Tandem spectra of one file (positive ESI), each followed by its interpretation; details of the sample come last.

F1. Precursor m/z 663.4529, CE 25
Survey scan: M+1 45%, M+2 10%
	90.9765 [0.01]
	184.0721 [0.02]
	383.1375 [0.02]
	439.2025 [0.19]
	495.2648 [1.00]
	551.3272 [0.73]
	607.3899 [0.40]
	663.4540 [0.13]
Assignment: C42H63O4P, seen as [M+H]+. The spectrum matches Tris(2,4-di-tert-butylphenyl)phosphate, CC(C)(C)c1ccc(OP(=O)(Oc2ccc(C(C)(C)C)cc2C(C)(C)C)Oc2ccc(C(C)(C)C)cc2C(C)(C)C)c(C(C)(C)C)c1 (MSI level 2). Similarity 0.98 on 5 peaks. Retention 6.9 min.
Peaks:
  439.2025 C26H32O4P+
  495.2648 C30H40O4P+
  551.3272 C34H48O4P+
  607.3899 C38H56O4P+
  663.4540 C42H64O4P+ precursor

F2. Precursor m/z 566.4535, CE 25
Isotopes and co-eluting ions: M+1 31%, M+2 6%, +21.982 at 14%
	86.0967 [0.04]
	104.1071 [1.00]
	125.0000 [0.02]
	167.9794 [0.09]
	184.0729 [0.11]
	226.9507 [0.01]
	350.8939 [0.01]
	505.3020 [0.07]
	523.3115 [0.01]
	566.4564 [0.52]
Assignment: Likely formula C30H64NO6P ([M+H]+, ion C30H65NO6P+). Retention 6.9 min.
Peaks:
  104.1071 C5H14NO+
  184.0729 C5H15NO4P+
  566.4564 C30H65NO6P+ precursor

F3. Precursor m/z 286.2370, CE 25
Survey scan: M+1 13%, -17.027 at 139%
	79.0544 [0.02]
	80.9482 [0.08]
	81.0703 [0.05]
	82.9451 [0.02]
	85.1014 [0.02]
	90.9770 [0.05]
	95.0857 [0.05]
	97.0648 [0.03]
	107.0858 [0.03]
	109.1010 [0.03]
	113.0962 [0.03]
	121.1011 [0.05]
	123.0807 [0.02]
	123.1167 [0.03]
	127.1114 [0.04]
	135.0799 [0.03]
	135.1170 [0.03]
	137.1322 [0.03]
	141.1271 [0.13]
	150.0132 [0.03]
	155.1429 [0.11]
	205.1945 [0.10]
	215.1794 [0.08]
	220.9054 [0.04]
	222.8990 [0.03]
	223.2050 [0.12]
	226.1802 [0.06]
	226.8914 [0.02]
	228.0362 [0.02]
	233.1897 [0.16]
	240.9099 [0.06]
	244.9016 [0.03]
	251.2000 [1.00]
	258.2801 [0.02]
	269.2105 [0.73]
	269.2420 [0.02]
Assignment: Likely formula C16H28O3 ([M+NH4]+, ion C16H32NO3+). Retention 6.9 min.
Peaks:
  81.0703 C6H9+
  95.0857 C7H11+
  121.1011 C9H13+
  127.1114 C8H15O+
  141.1271 C9H17O+
  155.1429 C10H19O+
  205.1945 C15H25+
  215.1794 C16H23+
  223.2050 C15H27O+
  226.1802 C13H24NO2+
  233.1897 C16H25O+
  251.2000 C16H27O2+
  269.2105 C16H29O3+

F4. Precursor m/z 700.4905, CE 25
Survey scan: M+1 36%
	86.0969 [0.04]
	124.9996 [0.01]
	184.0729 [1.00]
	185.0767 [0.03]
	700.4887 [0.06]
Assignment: Likely formula C38H70NO8P ([M+H]+, ion C38H71NO8P+). Class: Glycerophospholipids. Retention 7.0 min.
Peaks:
  184.0729 C5H15NO4P+
  700.4887 C38H71NO8P+ precursor

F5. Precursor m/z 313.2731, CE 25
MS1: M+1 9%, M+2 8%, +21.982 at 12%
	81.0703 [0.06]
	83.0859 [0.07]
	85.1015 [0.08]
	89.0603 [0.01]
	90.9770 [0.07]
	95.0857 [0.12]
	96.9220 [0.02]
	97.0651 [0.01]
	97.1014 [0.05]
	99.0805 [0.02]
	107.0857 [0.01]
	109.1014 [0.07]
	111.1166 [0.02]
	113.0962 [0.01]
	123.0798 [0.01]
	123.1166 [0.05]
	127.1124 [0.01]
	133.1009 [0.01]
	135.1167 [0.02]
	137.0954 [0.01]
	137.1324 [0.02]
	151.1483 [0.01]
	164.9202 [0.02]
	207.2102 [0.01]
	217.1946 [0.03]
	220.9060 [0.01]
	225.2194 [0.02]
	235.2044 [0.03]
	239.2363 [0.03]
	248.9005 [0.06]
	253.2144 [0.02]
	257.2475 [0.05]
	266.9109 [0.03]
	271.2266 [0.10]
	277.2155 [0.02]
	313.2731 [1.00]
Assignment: The ion is C19H37O3+. Possibly formed in the source. Retention 6.9 min.
Peaks:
  81.0703 C6H9+
  83.0859 C6H11+
  85.1015 C6H13+
  95.0857 C7H11+
  97.0651 C6H9O+
  97.1014 C7H13+
  99.0805 C6H11O+
  107.0857 C8H11+
  109.1014 C8H13+
  111.1166 C8H15+
  113.0962 C7H13O+
  123.0798 C8H11O+
  123.1166 C9H15+
  127.1124 C8H15O+
  133.1009 C10H13+
  135.1167 C10H15+
  137.0954 C9H13O+
  137.1324 C10H17+
  151.1483 C11H19+
  207.2102 C15H27+
  217.1946 C16H25+
  239.2363 C16H31O+
  257.2475 C16H33O2+
  271.2266 C16H31O3+
  313.2731 C19H37O3+ precursor

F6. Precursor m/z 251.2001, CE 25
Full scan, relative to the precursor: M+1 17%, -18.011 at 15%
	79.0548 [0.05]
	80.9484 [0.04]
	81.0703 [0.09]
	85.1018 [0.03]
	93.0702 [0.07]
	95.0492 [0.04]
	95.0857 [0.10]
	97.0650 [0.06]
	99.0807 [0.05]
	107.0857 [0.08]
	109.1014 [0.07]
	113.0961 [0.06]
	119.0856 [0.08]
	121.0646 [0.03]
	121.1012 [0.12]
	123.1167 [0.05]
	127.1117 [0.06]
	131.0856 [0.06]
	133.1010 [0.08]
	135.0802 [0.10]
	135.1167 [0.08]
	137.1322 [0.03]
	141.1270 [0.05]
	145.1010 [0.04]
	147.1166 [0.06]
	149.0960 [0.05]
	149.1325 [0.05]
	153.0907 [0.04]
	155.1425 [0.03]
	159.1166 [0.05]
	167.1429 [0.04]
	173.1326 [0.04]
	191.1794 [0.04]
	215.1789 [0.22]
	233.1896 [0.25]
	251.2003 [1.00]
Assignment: The ion is C16H27O2+. Retention 6.9 min.
Peaks:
  79.0548 C6H7+
  81.0703 C6H9+
  85.1018 C6H13+
  93.0702 C7H9+
  95.0492 C6H7O+
  95.0857 C7H11+
  97.0650 C6H9O+
  99.0807 C6H11O+
  107.0857 C8H11+
  109.1014 C8H13+
  113.0961 C7H13O+
  119.0856 C9H11+
  121.0646 C8H9O+
  121.1012 C9H13+
  123.1167 C9H15+
  127.1117 C8H15O+
  131.0856 C10H11+
  133.1010 C10H13+
  135.0802 C9H11O+
  135.1167 C10H15+
  137.1322 C10H17+
  141.1270 C9H17O+
  147.1166 C11H15+
  149.0960 C10H13O+
  149.1325 C11H17+
  153.0907 C9H13O2+
  155.1425 C10H19O+
  167.1429 C11H19O+
  173.1326 C13H17+
  191.1794 C14H23+
  215.1789 C16H23+
  233.1896 C16H25O+
  251.2003 C16H27O2+ precursor

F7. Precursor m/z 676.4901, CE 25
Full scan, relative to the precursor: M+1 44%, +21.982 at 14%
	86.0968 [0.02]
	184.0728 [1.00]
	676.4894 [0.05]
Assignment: Lipid PC 28:1 (C36H70NO8P, [M+H]+); chains and positions are not fixed. Retention 6.8 min.
Peaks:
  184.0728 C5H15NO4P+
  676.4894 C36H71NO8P+ precursor

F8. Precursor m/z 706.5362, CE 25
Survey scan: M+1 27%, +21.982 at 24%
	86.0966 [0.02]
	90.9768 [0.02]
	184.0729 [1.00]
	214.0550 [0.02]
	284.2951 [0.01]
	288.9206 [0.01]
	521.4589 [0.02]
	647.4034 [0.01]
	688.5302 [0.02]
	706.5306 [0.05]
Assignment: phosphatidylcholine; PC 30:0; C38H76NO8P; [M+H]+. Retention 6.9 min.
Peaks:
  184.0729 C5H15NO4P+
  706.5306 C38H77NO8P+ precursor

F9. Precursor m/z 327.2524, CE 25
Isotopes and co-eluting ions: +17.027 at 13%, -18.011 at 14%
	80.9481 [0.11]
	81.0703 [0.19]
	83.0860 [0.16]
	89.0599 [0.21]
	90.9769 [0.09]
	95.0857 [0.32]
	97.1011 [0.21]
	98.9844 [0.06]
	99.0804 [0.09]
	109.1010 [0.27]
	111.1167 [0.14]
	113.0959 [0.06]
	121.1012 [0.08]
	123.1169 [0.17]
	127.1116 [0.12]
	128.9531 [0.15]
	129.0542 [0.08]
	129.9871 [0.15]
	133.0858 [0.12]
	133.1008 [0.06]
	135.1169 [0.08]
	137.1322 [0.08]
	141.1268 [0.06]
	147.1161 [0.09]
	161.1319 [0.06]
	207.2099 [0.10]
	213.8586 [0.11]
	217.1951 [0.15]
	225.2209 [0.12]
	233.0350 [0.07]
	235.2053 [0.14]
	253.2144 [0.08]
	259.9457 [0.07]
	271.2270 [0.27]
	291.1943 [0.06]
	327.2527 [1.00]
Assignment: The ion is C19H35O4+. Retention 7.0 min.
Peaks:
  81.0703 C6H9+
  83.0860 C6H11+
  95.0857 C7H11+
  97.1011 C7H13+
  99.0804 C6H11O+
  109.1010 C8H13+
  111.1167 C8H15+
  113.0959 C7H13O+
  121.1012 C9H13+
  123.1169 C9H15+
  127.1116 C8H15O+
  129.0542 C6H9O3+
  133.1008 C10H13+
  135.1169 C10H15+
  137.1322 C10H17+
  141.1268 C9H17O+
  147.1161 C11H15+
  161.1319 C12H17+
  217.1951 C16H25+
  225.2209 C15H29O+
  235.2053 C16H27O+
  271.2270 C16H31O3+
  327.2527 C19H35O4+ precursor

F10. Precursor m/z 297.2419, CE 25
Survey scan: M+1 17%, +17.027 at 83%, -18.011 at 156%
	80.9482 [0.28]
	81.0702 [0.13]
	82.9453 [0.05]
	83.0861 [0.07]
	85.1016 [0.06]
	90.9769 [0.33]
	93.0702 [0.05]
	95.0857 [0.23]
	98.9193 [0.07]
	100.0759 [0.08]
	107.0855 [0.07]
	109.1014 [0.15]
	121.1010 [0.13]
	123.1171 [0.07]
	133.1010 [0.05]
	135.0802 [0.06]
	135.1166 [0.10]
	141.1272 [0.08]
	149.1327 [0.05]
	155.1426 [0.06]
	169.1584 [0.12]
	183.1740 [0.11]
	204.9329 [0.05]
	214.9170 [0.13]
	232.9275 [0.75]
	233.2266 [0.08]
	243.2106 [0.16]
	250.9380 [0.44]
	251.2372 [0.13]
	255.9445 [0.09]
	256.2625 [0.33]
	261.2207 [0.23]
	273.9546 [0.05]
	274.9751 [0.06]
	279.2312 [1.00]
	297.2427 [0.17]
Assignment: The ion is C18H33O3+. Retention 7.0 min.
Peaks:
  81.0702 C6H9+
  83.0861 C6H11+
  85.1016 C6H13+
  93.0702 C7H9+
  95.0857 C7H11+
  107.0855 C8H11+
  109.1014 C8H13+
  121.1010 C9H13+
  123.1171 C9H15+
  133.1010 C10H13+
  135.0802 C9H11O+
  135.1166 C10H15+
  141.1272 C9H17O+
  149.1327 C11H17+
  155.1426 C10H19O+
  169.1584 C11H21O+
  183.1740 C12H23O+
  233.2266 C17H29+
  243.2106 C18H27+
  251.2372 C17H31O+
  261.2207 C18H29O+
  279.2312 C18H31O2+
  297.2427 C18H33O3+ precursor

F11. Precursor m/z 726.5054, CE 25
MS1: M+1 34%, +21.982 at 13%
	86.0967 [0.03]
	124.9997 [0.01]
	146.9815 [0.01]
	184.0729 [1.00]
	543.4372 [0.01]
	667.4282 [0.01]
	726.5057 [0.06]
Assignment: Level 3: PC 32:4 | C40H72NO8P | [M+H]+. Retention 7.0 min.
Peaks:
  184.0729 C5H15NO4P+
  726.5057 C40H73NO8P+ precursor

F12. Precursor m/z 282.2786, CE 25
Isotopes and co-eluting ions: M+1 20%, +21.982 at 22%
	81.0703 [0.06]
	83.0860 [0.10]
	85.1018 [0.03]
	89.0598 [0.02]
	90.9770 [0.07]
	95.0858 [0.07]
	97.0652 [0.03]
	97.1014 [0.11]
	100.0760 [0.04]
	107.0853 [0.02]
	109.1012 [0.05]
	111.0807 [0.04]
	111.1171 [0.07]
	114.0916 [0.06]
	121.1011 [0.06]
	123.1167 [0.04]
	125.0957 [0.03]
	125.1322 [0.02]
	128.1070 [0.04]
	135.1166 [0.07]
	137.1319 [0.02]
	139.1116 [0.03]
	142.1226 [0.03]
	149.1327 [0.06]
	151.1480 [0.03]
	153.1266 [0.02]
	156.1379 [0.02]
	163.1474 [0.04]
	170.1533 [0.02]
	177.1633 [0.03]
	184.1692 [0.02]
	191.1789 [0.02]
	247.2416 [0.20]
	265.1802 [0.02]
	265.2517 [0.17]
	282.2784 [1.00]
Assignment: The ion is C18H36NO+. Retention 6.9 min.
Peaks:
  81.0703 C6H9+
  83.0860 C6H11+
  85.1018 C6H13+
  95.0858 C7H11+
  97.0652 C6H9O+
  97.1014 C7H13+
  100.0760 C5H10NO+
  107.0853 C8H11+
  109.1012 C8H13+
  111.0807 C7H11O+
  111.1171 C8H15+
  114.0916 C6H12NO+
  121.1011 C9H13+
  123.1167 C9H15+
  125.0957 C8H13O+
  125.1322 C9H17+
  128.1070 C7H14NO+
  135.1166 C10H15+
  137.1319 C10H17+
  139.1116 C9H15O+
  142.1226 C8H16NO+
  149.1327 C11H17+
  151.1480 C11H19+
  153.1266 C10H17O+
  156.1379 C9H18NO+
  170.1533 C10H20NO+
  184.1692 C11H22NO+
  247.2416 C18H31+
  282.2784 C18H36NO+ precursor

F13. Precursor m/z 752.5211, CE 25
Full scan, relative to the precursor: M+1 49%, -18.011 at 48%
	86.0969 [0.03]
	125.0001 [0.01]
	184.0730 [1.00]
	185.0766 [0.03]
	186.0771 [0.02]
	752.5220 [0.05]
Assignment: phosphatidylcholine; PC 34:5; C42H74NO8P; [M+H]+. Retention 7.0 min.
Peaks:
  184.0730 C5H15NO4P+
  752.5220 C42H75NO8P+ precursor

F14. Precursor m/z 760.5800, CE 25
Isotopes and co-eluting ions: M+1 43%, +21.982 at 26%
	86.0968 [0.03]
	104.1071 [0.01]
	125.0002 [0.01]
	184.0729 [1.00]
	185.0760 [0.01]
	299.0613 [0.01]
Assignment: Likely formula C42H82NO8P ([M+H]+, ion C42H83NO8P+). Retention 6.9 min.
Peaks:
  184.0729 C5H15NO4P+

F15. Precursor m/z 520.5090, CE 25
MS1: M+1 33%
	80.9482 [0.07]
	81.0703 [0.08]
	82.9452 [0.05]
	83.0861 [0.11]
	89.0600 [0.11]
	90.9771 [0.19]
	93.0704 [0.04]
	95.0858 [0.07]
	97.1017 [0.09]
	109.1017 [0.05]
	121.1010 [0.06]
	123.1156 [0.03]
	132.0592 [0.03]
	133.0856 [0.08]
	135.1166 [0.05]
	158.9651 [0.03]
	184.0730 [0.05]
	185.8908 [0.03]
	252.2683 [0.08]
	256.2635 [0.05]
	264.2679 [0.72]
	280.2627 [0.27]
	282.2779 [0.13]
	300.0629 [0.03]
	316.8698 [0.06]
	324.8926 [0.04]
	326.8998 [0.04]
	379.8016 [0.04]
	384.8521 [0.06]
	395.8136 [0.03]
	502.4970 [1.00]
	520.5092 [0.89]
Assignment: Level 3: Cer 18:1;O2/16:0 | C34H67NO3 | [M+H-H2O]+. Retention 6.8 min.
Peaks:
  81.0703 C6H9+
  83.0861 C6H11+
  95.0858 C7H11+
  97.1017 C7H13+
  109.1017 C8H13+
  121.1010 C9H13+
  135.1166 C10H15+
  252.2683 C17H34N+
  256.2635 C16H34NO+
  264.2679 C18H34N+
  502.4970 C34H64NO+
  520.5092 C34H66NO2+ precursor

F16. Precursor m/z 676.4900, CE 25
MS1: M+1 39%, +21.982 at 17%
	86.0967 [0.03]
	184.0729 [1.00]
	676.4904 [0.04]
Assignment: Lipid PC 28:1 (C36H70NO8P, [M+H]+); chains and positions are not fixed. Retention 7.0 min.
Peaks:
  184.0729 C5H15NO4P+
  676.4904 C36H71NO8P+ precursor

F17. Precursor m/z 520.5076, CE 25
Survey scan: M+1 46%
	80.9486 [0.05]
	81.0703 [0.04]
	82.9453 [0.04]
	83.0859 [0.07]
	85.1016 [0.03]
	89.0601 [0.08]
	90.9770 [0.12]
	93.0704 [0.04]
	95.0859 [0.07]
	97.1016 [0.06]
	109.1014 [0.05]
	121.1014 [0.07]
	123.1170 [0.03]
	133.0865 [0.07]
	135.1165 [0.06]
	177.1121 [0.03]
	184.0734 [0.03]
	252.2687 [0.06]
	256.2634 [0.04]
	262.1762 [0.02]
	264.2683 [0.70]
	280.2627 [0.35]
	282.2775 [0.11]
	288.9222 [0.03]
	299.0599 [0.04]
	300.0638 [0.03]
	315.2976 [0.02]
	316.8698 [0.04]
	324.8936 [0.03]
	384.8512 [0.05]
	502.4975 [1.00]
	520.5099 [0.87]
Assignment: Fragments are those of a ceramide. Mass fits Cer 18:1;O2/16:0, C34H67NO3, as [M+H-H2O]+. Retention 7.0 min.
Peaks:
  81.0703 C6H9+
  83.0859 C6H11+
  95.0859 C7H11+
  97.1016 C7H13+
  109.1014 C8H13+
  121.1014 C9H13+
  135.1165 C10H15+
  252.2687 C17H34N+
  256.2634 C16H34NO+
  264.2683 C18H34N+
  502.4975 C34H64NO+
  520.5099 C34H66NO2+ precursor

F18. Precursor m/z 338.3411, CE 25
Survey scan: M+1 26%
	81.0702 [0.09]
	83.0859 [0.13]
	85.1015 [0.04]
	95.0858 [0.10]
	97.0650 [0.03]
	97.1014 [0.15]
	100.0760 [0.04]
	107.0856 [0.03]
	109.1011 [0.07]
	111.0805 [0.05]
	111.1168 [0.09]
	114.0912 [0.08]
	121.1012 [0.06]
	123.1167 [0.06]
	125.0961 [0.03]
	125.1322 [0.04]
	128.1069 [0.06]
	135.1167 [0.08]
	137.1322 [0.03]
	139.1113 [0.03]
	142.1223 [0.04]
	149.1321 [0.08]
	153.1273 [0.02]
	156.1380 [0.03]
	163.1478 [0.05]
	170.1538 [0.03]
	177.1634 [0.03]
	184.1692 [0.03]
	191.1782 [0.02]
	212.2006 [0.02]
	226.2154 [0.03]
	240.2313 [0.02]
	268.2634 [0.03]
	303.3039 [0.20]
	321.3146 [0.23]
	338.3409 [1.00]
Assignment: Likely formula C22H43NO ([M+H]+, ion C22H44NO+). Retention 6.9 min.
Peaks:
  81.0702 C6H9+
  83.0859 C6H11+
  85.1015 C6H13+
  95.0858 C7H11+
  97.0650 C6H9O+
  97.1014 C7H13+
  100.0760 C5H10NO+
  107.0856 C8H11+
  109.1011 C8H13+
  111.0805 C7H11O+
  111.1168 C8H15+
  114.0912 C6H12NO+
  121.1012 C9H13+
  123.1167 C9H15+
  125.0961 C8H13O+
  125.1322 C9H17+
  128.1069 C7H14NO+
  135.1167 C10H15+
  137.1322 C10H17+
  139.1113 C9H15O+
  142.1223 C8H16NO+
  149.1321 C11H17+
  153.1273 C10H17O+
  156.1380 C9H18NO+
  163.1478 C12H19+
  170.1538 C10H20NO+
  177.1634 C13H21+
  184.1692 C11H22NO+
  212.2006 C13H26NO+
  268.2634 C17H34NO+
  303.3039 C22H39+
  321.3146 C22H41O+
  338.3409 C22H44NO+ precursor

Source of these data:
Source: Homo sapiens
MS platform: ABI Sciex 6600 TripleTOF
Genotype: wild type
Strain: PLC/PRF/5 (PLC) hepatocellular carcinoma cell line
Material: Cultured cells
Sample: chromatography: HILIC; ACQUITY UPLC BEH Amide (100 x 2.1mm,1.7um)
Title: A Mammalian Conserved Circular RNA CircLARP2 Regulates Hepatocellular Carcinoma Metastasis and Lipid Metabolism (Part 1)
